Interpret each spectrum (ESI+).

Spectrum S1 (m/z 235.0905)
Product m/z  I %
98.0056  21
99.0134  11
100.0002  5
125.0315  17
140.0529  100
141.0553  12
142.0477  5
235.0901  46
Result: Ion C12H15N2OS+, likely [M+H]+ of C12H14N2OS; structure open. (p = 0.90). tR 2.8 min.
Peak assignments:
235.0901 = precursor
98.0056 = C4H4NS+
Candidates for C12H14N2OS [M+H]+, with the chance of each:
1-[(2-propyl-1,3-thiazol-4-yl)methyl]pyridin-2-one, CCCc1nc(Cn2ccccc2=O)cs1, p=0.06
1-[(2-propyl-1,3-thiazol-4-yl)methyl]pyridin-4-one, CCCc1nc(Cn2ccc(=O)cc2)cs1, p=0.04
something else, p=0.90

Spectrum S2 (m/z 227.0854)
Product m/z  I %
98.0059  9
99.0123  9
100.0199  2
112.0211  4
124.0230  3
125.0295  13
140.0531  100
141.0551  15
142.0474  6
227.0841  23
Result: Ion C10H15N2O2S+, likely [M+H]+ of C10H14N2O2S; structure open. Class: Azoles. (p = 0.98). tR 2.9 min.
Peak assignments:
227.0841 = precursor
125.0295 = C6H7NS+•
112.0211 = C5H6NS+
98.0059 = C4H4NS+
Candidates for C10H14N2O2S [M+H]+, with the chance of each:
CCC(C)(NC(=O)C1CO1)c1nccs1 (in silico), p=0.10
something else, p=0.90

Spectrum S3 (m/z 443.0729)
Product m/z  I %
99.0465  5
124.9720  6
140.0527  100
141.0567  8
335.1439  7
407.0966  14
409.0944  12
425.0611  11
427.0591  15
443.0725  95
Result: Ion C17H26Cl3N2O3S+, likely [M+H]+ of C17H25Cl3N2O3S; structure open. (p = 0.97). tR 3.3 min.
Peak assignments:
443.0725 = precursor
425.0611 = C17H24Cl3N2O2S+ (H2O lost)
407.0966 = C17H25Cl2N2O3S+ (HCl lost)

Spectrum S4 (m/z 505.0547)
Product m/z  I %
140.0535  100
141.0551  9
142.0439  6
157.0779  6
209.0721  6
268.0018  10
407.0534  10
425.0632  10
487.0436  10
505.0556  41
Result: Formula only (level 4): C18H17FN2O12S, [M+H]+. tR 3.7 min.
Peak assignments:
505.0556 = precursor
487.0436 = C18H16FN2O11S+ (H2O lost)
157.0779 = C7H10FN2O+

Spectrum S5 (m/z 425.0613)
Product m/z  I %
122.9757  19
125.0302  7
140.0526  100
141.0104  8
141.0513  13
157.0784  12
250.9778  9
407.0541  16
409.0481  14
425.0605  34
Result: Ion C17H24Cl3N2O2S+, likely [M+H]+ of C17H23Cl3N2O2S; structure open. (p = 0.95). tR 4.5 min.
Peak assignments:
425.0605 = precursor
250.9778 = C10H10Cl3O+
141.0104 = C7H6ClO+
122.9757 = C4H5Cl2+

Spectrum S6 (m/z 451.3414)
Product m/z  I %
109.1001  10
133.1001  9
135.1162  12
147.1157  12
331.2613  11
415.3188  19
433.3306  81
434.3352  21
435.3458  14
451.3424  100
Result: The ion is C27H47O5+. (p = 0.98). tR 4.8 min.
Peak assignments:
451.3424 = precursor
433.3306 = C27H45O4+ (H2O lost)
415.3188 = C27H43O3+ (2 H2O lost)
331.2613 = C22H35O2+
147.1157 = C11H15+
135.1162 = C10H15+
133.1001 = C10H13+
109.1001 = C8H13+

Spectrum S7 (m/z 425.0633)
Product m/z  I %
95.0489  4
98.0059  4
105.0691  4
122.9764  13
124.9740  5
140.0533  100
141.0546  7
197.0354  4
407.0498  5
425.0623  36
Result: Ion C17H24Cl3N2O2S+, likely [M+H]+ of C17H23Cl3N2O2S; structure open. (p = 0.97). tR 4.9 min.
Peak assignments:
425.0623 = precursor
407.0498 = C17H22Cl3N2OS+ (H2O lost)
122.9764 = C4H5Cl2+
105.0691 = C8H9+
98.0059 = C4H4NS+
95.0489 = C6H7O+

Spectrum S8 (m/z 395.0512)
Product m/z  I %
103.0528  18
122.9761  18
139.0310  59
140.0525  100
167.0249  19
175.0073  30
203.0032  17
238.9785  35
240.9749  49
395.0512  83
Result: Ion C16H22Cl3N2OS+, likely [M+H]+ of C16H21Cl3N2OS; structure open. (p = 0.99). tR 5.3 min.
Peak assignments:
395.0512 = precursor
238.9785 = C9H10Cl3O+
175.0073 = C8H9Cl2+
139.0310 = C8H8Cl+
122.9761 = C4H5Cl2+
Candidates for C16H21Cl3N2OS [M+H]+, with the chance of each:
CC(C)C(NC(=O)C=CC=CCC(C)C(Cl)(Cl)Cl)c1nccs1, p=0.49
something else, p=0.51

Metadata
Organism: Cyanobacteria
Instrument: maXis
Study: Cyanobacteria Plate 32 33 34
